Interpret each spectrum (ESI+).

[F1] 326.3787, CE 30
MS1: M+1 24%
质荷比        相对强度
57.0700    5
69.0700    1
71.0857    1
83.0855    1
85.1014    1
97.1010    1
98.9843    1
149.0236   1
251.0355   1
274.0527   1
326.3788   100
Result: The ion is C22H48N+. (p = 0.99). Observed at 406 s.
Peak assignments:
m/z 326.3788 precursor
m/z 97.1010 C7H13+
m/z 85.1014 C6H13+
m/z 83.0855 C6H11+
m/z 71.0857 C5H11+
m/z 69.0700 C5H9+
m/z 57.0700 C4H9+

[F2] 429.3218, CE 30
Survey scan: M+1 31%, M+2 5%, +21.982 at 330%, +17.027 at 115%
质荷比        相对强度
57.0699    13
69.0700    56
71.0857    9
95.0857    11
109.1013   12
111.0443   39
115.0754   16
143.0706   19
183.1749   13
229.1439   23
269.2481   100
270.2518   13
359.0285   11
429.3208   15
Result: C24H45O6+; most likely C24H44O6 as [M+H]+. No structure assigned. (p = 0.98). Observed at 405 s.
Peak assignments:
m/z 429.3208 precursor
m/z 269.2481 C17H33O2+
m/z 229.1439 C12H21O4+
m/z 183.1749 C12H23O+
m/z 143.0706 C7H11O3+
m/z 115.0754 C6H11O2+
m/z 111.0443 C6H7O2+
m/z 109.1013 C8H13+
m/z 95.0857 C7H11+
m/z 71.0857 C5H11+
m/z 69.0700 C5H9+
m/z 57.0699 C4H9+

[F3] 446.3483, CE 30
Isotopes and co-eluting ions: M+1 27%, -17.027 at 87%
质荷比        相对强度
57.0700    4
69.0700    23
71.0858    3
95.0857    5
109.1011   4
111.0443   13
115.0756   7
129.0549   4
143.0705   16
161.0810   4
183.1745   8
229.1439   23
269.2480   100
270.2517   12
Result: C24H48NO6+; most likely C24H44O6 as [M+NH4]+. No structure assigned. (p = 1.00). Observed at 404 s.
Peak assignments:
m/z 269.2480 C17H33O2+
m/z 229.1439 C12H21O4+
m/z 183.1745 C12H23O+
m/z 161.0810 C7H13O4+
m/z 143.0705 C7H11O3+
m/z 129.0549 C6H9O3+
m/z 115.0756 C6H11O2+
m/z 111.0443 C6H7O2+
m/z 95.0857 C7H11+
m/z 69.0700 C5H9+

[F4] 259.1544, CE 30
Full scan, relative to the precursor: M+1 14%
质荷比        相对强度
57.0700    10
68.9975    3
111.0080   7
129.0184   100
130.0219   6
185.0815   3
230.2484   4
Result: C13H23O5+; most likely C13H22O5 as [M+H]+. No structure assigned. Likely class: Keto acids and derivatives. (p = 0.95). Observed at 403 s.
Peak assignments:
m/z 129.0184 C5H5O4+
m/z 111.0080 C5H3O3+
m/z 57.0700 C4H9+
Candidates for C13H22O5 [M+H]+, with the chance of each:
bis(2-methylpropyl) 3-oxopentanedioate, CC(C)COC(=O)CC(=O)CC(=O)OCC(C)C: 0.13
dibutyl 3-oxopentanedioate, CCCCOC(=O)CC(=O)CC(=O)OCCCC: 0.08
dibutyl 2-acetylpropanedioate, CCCCOC(=O)C(C(C)=O)C(=O)OCCCC: 0.06
bis(2-methylpropyl) 2-acetylpropanedioate, CC(=O)C(C(=O)OCC(C)C)C(=O)OCC(C)C: 0.05
not listed: 0.68

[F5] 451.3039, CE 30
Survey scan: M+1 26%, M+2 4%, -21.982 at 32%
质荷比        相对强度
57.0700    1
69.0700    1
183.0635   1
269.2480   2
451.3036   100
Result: The ion is C24H44NaO6+. (p = 0.92). Observed at 403 s.
Peak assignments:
m/z 451.3036 precursor
m/z 269.2480 C17H33O2+
m/z 183.0635 C7H12NaO4+
m/z 69.0700 C5H9+
m/z 57.0700 C4H9+
Candidates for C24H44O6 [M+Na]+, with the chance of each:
Sorbitan monooleate, CCCCCCCCC=CCCCCCCCC(=O)OCC(O)C1OCC(O)C1O: 0.35
not listed: 0.65

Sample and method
Instrument: Thermo Orbitrap Exploris 120
Run details: method: positive ion mode; material: sterilized milk culture; strain: isolate CR2; group: thermophile; treatment: thermophilic isolate inoculated, 55 C for 48 hours; chromatography: Reversed phase; ACQUITY UPLC HSS T3 (150 x 2.1mm,1.8um)
Title: Community structure and metabolite profiles of psychrophiles and thermophiles in bovine raw milk from arid inland areas
Repository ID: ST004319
